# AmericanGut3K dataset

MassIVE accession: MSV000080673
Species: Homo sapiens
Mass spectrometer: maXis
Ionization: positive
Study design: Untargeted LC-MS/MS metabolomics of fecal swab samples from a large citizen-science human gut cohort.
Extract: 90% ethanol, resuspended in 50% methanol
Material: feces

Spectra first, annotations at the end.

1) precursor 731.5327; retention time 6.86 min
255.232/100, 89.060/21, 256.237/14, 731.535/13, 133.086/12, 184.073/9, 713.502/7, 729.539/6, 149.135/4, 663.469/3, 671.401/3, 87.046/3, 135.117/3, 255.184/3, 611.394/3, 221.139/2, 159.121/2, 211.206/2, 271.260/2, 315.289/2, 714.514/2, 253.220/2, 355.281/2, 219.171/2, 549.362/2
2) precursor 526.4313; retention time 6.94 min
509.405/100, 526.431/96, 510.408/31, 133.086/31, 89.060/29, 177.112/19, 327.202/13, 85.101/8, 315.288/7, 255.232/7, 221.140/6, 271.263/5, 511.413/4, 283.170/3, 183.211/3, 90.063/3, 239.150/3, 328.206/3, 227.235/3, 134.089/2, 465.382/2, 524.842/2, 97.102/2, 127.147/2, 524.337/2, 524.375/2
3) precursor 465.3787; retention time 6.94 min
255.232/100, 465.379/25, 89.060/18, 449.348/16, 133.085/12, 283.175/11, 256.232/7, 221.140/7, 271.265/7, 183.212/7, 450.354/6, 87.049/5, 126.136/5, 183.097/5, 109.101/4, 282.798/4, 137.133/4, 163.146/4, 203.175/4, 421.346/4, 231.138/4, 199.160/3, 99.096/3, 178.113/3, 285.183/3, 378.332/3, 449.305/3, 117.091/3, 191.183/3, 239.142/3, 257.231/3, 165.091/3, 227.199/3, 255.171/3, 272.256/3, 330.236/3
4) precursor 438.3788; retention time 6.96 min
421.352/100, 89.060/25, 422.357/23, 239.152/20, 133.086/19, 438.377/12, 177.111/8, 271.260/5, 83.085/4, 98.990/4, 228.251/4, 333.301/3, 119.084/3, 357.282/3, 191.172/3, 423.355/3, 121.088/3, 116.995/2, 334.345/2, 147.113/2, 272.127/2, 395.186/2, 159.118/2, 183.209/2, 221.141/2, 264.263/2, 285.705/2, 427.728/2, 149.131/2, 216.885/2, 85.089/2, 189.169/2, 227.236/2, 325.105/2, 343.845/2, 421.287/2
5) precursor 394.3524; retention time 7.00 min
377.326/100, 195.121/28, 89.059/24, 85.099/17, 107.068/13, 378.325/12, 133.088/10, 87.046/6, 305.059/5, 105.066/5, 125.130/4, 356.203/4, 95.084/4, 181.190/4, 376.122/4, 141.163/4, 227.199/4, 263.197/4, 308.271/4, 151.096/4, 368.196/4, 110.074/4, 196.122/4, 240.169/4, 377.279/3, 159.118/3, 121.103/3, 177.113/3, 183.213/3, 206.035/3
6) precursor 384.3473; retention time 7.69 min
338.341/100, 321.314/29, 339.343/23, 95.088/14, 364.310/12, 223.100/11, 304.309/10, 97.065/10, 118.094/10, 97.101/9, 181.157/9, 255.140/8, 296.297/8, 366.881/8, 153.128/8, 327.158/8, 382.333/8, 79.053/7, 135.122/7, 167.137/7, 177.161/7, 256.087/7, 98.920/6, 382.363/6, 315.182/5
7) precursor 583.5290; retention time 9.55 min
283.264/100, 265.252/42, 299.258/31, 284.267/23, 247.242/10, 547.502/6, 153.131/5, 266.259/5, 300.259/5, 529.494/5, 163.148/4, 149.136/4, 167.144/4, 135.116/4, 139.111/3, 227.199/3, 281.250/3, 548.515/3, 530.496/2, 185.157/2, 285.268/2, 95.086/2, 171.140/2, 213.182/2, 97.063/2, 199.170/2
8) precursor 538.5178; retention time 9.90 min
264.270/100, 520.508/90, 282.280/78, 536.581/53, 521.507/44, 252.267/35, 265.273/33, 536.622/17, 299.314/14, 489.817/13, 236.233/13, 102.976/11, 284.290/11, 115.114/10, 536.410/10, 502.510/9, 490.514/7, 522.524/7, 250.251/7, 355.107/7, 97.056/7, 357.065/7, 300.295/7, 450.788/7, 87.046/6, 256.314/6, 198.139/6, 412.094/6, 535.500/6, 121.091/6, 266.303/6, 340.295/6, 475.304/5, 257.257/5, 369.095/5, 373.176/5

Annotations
1 (731.5327): Not annotated.
2 (526.4313): Ion C27H60NO8+, likely [M+NH4]+ of C27H56O8; structure open. Class: Organooxygen compounds.
Candidates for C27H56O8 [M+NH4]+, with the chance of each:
  23% CCCCCCCCCCCCCOCCOCCOCCOCCOCCOCCOCCO
  16% CC(C)CCCCCCCCCCOCCOCCOCCOCCOCCOCCOCCO
  61% not listed
3 (465.3787): Ion C25H53O7+, likely [M+H]+ of C25H52O7; structure open. Class: Organooxygen compounds.
Candidates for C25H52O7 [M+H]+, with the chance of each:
  10% CCCCCCCCCCCCCOCCOCCOCCOCCOCCOCCO
  5% CC(C)CCCCCCCCCCOCCOCCOCCOCCOCCOCCO
  85% not listed
4 (438.3788): Assigned ions: 421.352 C23H49O6+, 83.085 C6H11+. Ion C23H52NO6+, likely [M+NH4]+ of C23H48O6; structure open. Class: Organooxygen compounds.
Candidates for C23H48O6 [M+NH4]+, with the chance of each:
  37% 2-[2-[2-[2-(2-tridecoxyethoxy)ethoxy]ethoxy]ethoxy]ethanol, CCCCCCCCCCCCCOCCOCCOCCOCCOCCO
  3% CCCCCCCCCCC(C)COCCOCCOCCOCCOCCO (in silico)
  60% not listed
5 (394.3524): Ion C21H48NO5+, likely [M+NH4]+ of C21H44O5; structure open. Class: Organooxygen compounds.
Candidates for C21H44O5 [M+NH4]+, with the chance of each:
  24% 2-[2-[2-(2-tridecoxyethoxy)ethoxy]ethoxy]ethanol, CCCCCCCCCCCCCOCCOCCOCCOCCO
  10% 2-[2-[2-[2-(11-methyldodecoxy)ethoxy]ethoxy]ethoxy]ethanol, CC(C)CCCCCCCCCCOCCOCCOCCOCCO
  3% CCCCCCCCCC(C)CCOCCOCCOCCOCCO (in silico)
  63% not listed
6 (384.3473): Composition C23H46NO3+; not identified further.
7 (583.5290): Composition C36H71O5+; not identified further. Class: Fatty Acyls.
8 (538.5178): ceramide; Cer 18:1;O2/16:0; C34H67NO3; [M+H]+.
